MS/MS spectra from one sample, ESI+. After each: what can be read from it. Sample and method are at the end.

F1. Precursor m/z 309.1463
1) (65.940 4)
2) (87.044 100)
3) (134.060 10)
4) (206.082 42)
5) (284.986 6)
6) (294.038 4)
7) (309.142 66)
Unassigned. Retention 2.0 min.

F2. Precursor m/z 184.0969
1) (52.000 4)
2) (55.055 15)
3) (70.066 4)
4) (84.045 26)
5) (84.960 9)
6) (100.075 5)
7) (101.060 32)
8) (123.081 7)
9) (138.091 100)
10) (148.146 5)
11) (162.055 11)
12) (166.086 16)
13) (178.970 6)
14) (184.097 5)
Composition C9H14NO3+; not identified further. Retention 2.0 min.
Peak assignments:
184.097: C9H14NO3+ (precursor)
166.086: C9H12NO2+ (H2O lost)
138.091: C8H12NO+ (CH2O2 lost)
123.081: C8H11O+ (CH3NO2 lost)
101.060: C5H9O2+ (C4H5NO lost)
100.075: C5H10NO+ (C4H4O2 lost)
84.045: C4H6NO+
55.055: C4H7+

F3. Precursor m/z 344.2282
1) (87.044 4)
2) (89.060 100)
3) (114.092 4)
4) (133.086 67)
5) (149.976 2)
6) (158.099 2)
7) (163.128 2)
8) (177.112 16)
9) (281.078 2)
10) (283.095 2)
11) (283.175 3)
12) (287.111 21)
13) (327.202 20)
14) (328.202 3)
C14H30O8, seen as [M+NH4]+; assigned to heptaethylene glycol, OCCOCCOCCOCCOCCOCCOCCO. Retention 2.2 min.
Peak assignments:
327.202: C14H31O8+ (NH3 lost)
177.112: C8H17O4+ from *CCOCCOCCOCCO
133.086: C6H13O3+ from *CCOCCOCCO
89.060: C4H9O2+ from *CCOCCO
Chance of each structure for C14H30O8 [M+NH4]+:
heptaethylene glycol, OCCOCCOCCOCCOCCOCCOCCO 94%
other 6%

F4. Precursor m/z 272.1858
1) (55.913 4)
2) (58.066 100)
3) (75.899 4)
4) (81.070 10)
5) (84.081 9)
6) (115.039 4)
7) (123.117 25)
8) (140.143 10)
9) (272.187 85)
Ion C14H26NO4+, likely [M+H]+ of C14H25NO4; structure open. Class: Fatty Acyls. Retention 2.1 min.
Peak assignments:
272.187: C14H26NO4+ (precursor)
140.143: C9H18N+
123.117: C9H15+
84.081: C5H10N+
81.070: C6H9+
58.066: C3H8N+
Chance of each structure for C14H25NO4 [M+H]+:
COC(=O)CCC(=O)OC1CC(C)(C)NC(C)(C)C1 25%
CC1(C)CC(OC(=O)CCCC(=O)O)CC(C)(C)N1 23%
CC(CC(=O)OC1CC(C)(C)NC(C)(C)C1)C(=O)O 4%
other 48%

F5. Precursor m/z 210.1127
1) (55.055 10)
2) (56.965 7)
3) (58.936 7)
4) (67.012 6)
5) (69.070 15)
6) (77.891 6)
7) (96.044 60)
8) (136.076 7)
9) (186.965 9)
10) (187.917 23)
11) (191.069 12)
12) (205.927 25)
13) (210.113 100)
Composition C11H16NO3+; not identified further. Retention 1.1 min.
Peak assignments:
210.113: C11H16NO3+ (precursor)
136.076: C8H10NO+ (C3H6O2 lost)
96.044: C5H6NO+
69.070: C5H9+
55.055: C4H7+
Chance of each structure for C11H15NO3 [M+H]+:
6-(4-oxo-1-pyridinyl)hexanoic acid, O=C(O)CCCCCn1ccc(=O)cc1 43%
6-pyridin-3-yloxyhexanoic acid, O=C(O)CCCCCOc1cccnc1 9%
other 48%

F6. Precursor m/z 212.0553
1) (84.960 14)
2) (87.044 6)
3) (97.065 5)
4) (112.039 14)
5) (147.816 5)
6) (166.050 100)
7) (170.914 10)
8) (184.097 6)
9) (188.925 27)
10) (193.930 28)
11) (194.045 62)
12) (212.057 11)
Ion C9H10NO5+, likely [M+H]+ of C9H9NO5; structure open. Retention 0.8 min.
Peak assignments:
212.057: C9H10NO5+ (precursor)
194.045: C9H8NO4+ (H2O lost)
166.050: C8H8NO3+ (CH2O2 lost)
112.039: C5H6NO2+
97.065: C6H9O+
87.044: C4H7O2+
Chance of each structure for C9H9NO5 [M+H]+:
DIMBOA, COc1ccc2c(c1)OC(O)C(=O)N2O 35%
4-(3,5-dihydroxy-2-pyridinyl)-4-oxobutanoic acid, O=C(O)CCC(=O)c1ncc(O)cc1O 4%
O=C(O)CNc1cc(C(=O)O)ccc1O (in silico) 3%
other 58%

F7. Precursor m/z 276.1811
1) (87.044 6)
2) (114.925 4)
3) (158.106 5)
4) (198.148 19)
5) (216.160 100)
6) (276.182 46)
Composition C13H26NO5+; not identified further. Retention 2.2 min.
Peak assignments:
276.182: C13H26NO5+ (precursor)
216.160: C11H22NO3+ (C2H4O2 lost)
198.148: C11H20NO2+ (C2H6O3 lost)
87.044: C4H7O2+

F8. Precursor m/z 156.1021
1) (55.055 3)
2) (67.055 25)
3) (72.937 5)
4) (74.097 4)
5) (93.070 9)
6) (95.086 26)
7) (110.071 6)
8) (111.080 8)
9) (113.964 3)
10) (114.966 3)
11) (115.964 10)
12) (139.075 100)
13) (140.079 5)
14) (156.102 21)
Composition C8H14NO2+; not identified further. Retention 2.0 min.
Peak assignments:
156.102: C8H14NO2+ (precursor)
139.075: C8H11O2+ (NH3 lost)
111.080: C7H11O+ (CH3NO lost)
95.086: C7H11+ (CH3NO2 lost)
93.070: C7H9+ (CH5NO2 lost)
67.055: C5H7+ (C3H7NO2 lost)

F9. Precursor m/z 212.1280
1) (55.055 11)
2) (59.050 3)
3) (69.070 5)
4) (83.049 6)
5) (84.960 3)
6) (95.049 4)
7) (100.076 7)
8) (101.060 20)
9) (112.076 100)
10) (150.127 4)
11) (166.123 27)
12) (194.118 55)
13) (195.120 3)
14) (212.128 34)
Composition C11H18NO3+; not identified further. Retention 2.2 min.
Peak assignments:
212.128: C11H18NO3+ (precursor)
194.118: C11H16NO2+ (H2O lost)
166.123: C10H16NO+ (CH2O2 lost)
112.076: C6H10NO+
101.060: C5H9O2+
100.076: C5H10NO+
95.049: C6H7O+
83.049: C5H7O+
69.070: C5H9+
55.055: C4H7+

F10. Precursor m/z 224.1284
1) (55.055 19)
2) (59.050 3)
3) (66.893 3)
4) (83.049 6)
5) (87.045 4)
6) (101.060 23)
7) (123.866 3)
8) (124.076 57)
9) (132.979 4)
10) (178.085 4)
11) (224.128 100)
Composition C12H18NO3+; not identified further. Retention 0.9 min.
Peak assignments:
224.128: C12H18NO3+ (precursor)
178.085: C10H12NO2+ (C2H6O lost)
124.076: C7H10NO+
101.060: C5H9O2+
87.045: C4H7O2+
83.049: C5H7O+
59.050: C3H7O+
55.055: C4H7+

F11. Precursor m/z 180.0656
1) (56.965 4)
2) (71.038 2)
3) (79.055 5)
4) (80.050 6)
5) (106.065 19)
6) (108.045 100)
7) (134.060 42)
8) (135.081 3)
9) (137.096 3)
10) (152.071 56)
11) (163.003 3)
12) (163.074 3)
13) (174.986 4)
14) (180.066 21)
Composition C9H10NO3+; not identified further. Retention 1.1 min.
Peak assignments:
180.066: C9H10NO3+ (precursor)
152.071: C8H10NO2+ (CO lost)
134.060: C8H8NO+ (CH2O2 lost)
108.045: C6H6NO+ (C3H4O2 lost)
106.065: C7H8N+ (C2H2O3 lost)
80.050: C5H6N+
79.055: C6H7+
Chance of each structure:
2-[2-formyl-5-(hydroxymethyl)pyrrol-1-yl]propanoic acid, CC(C(=O)O)n1c(C=O)ccc1CO as [M+H-H2O]+ (in silico) 17%
CC1C(=O)OCc2ccc(C=O)n21 as [M+H]+ 4%
other 79%

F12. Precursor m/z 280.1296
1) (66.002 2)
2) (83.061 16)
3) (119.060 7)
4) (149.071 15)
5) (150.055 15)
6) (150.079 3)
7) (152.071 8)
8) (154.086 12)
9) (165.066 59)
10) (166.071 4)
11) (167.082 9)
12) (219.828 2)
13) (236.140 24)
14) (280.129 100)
Ion C13H18N3O4+; neutral C13H17N3O4, RDBE 7; structure open. Retention 2.1 min.
Peak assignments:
280.129: C13H18N3O4+ (precursor)
236.140: C12H18N3O2+ (CO2 lost)
167.082: C8H11N2O2+
165.066: C8H9N2O2+
154.086: C8H12NO2+
152.071: C8H10NO2+
150.055: C8H8NO2+
149.071: C8H9N2O+
119.060: C7H7N2+
83.061: C4H7N2+

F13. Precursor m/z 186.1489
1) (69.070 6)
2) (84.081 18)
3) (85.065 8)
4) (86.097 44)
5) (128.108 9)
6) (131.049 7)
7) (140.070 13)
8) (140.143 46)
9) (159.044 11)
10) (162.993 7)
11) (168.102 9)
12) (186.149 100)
Ion C10H20NO2+, likely [M+H]+ of C10H19NO2; structure open. Retention 0.7 min.
Peak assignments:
186.149: C10H20NO2+ (precursor)
140.143: C9H18N+ (CH2O2 lost)
128.108: C7H14NO+ (C3H6O lost)
86.097: C5H12N+
85.065: C5H9O+
84.081: C5H10N+
69.070: C5H9+

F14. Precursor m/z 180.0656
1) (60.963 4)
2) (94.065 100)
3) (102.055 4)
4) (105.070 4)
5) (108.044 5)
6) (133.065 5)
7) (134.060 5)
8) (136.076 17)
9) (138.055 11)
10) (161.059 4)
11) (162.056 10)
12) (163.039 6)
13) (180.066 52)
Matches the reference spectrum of 4-Acetamidobenzoic acid. Formula C9H9NO3, ion [M+H]+, structure CC(=O)Nc1ccc(C(=O)O)cc1. Retention 2.0 min.
Peak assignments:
180.066: C9H10NO3+ (precursor)
162.056: C9H8NO2+ (H2O lost)
138.055: C7H8NO2+ (C2H2O lost)
136.076: C8H10NO+ (CO2 lost)
134.060: C8H8NO+ (CH2O2 lost)
94.065: C6H8N+ (C3H2O3 lost)

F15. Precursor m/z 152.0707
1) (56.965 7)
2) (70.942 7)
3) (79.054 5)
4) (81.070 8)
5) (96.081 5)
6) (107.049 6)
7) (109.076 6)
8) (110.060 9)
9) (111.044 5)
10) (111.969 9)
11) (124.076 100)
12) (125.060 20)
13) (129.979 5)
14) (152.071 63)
Composition C8H10NO2+; not identified further. Retention 0.7 min.
Peak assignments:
152.071: C8H10NO2+ (precursor)
125.060: C7H9O2+ (HCN lost)
124.076: C7H10NO+ (CO lost)
111.044: C6H7O2+ (C2H3N lost)
110.060: C6H8NO+ (C2H2O lost)
107.049: C7H7O+ (CH3NO lost)
96.081: C6H10N+ (C2O2 lost)
81.070: C6H9+ (C2HNO2 lost)
79.054: C6H7+ (C2H3NO2 lost)

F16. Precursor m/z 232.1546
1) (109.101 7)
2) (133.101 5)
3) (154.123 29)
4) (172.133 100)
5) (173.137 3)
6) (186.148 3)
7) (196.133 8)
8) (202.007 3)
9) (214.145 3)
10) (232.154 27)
Composition C11H22NO4+; not identified further. Retention 2.1 min.
Peak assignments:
232.154: C11H22NO4+ (precursor)
196.133: C11H18NO2+ (2 H2O lost)
172.133: C9H18NO2+ (C2H4O2 lost)
154.123: C9H16NO+ (C2H6O3 lost)
133.101: C10H13+ (CH9NO4 lost)
109.101: C8H13+

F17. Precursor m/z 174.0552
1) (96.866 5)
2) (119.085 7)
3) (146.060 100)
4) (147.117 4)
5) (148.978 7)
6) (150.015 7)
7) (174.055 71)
Composition C10H8NO2+; not identified further. Retention 1.6 min.
Peak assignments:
174.055: C10H8NO2+ (precursor)
146.060: C9H8NO+ (CO lost)
Chance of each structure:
(2-oxo-2,3-dihydro-1H-indol-3-yl)acetic acid, O=C(O)CC1C(O)=Nc2ccccc21 as [M+H-H2O]+ 26%
N-Phenylmaleimide, O=C1C=CC(=O)N1c1ccccc1 as [M+H]+ 4%
other 70%

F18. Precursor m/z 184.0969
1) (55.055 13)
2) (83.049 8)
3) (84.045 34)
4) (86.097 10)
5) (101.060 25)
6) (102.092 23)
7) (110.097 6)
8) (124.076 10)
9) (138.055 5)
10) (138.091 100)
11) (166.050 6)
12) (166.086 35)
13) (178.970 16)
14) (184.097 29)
Composition C9H14NO3+; not identified further. Retention 0.5 min.
Peak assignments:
184.097: C9H14NO3+ (precursor)
166.086: C9H12NO2+ (H2O lost)
138.091: C8H12NO+ (CH2O2 lost)
138.055: C7H8NO2+ (C2H6O lost)
124.076: C7H10NO+ (C2H4O2 lost)
110.097: C7H12N+ (C2H2O3 lost)
102.092: C5H12NO+ (C4H2O2 lost)
101.060: C5H9O2+ (C4H5NO lost)
86.097: C5H12N+ (C4H2O3 lost)
84.045: C4H6NO+
83.049: C5H7O+
55.055: C4H7+

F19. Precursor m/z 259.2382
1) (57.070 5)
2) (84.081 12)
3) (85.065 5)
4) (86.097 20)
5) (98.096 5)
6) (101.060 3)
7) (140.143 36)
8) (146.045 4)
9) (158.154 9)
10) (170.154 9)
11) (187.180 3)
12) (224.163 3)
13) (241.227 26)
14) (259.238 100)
Ion C14H31N2O2+, likely [M+H]+ of C14H30N2O2; structure open. Retention 2.2 min.
Peak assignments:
259.238: C14H31N2O2+ (precursor)
241.227: C14H29N2O+ (H2O lost)
187.180: C10H23N2O+ (C4H8O lost)
170.154: C10H20NO+ (C4H11NO lost)
158.154: C9H20NO+
140.143: C9H18N+
101.060: C5H9O2+
98.096: C6H12N+
86.097: C5H12N+
85.065: C5H9O+
84.081: C5H10N+
57.070: C4H9+

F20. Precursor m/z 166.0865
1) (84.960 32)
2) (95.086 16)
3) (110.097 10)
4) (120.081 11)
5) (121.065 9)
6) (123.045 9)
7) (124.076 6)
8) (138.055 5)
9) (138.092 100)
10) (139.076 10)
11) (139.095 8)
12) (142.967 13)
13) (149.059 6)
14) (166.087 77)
Composition C9H12NO2+; not identified further. Retention 1.6 min.
Peak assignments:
166.087: C9H12NO2+ (precursor)
139.076: C8H11O2+ (HCN lost)
138.092: C8H12NO+ (CO lost)
138.055: C7H8NO2+ (C2H4 lost)
124.076: C7H10NO+ (C2H2O lost)
123.045: C7H7O2+ (C2H5N lost)
121.065: C8H9O+ (CH3NO lost)
120.081: C8H10N+ (CH2O2 lost)
110.097: C7H12N+ (C2O2 lost)
95.086: C7H11+ (C2HNO2 lost)

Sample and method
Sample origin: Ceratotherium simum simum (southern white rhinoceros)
Instrument: Q Exactive
Study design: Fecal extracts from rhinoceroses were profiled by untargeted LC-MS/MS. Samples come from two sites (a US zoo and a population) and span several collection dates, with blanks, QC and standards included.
Health: healthy
Sex: female
Extract: methanol-water (1:1)
Latitude and longitude as deposited: 32.88 N, 117.23 W
Material: feces
Setting: zoo
Method: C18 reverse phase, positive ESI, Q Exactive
Data set: SD Zoo - Rhino fecal samples 2019
Keywords: Rhino, fecal
Repository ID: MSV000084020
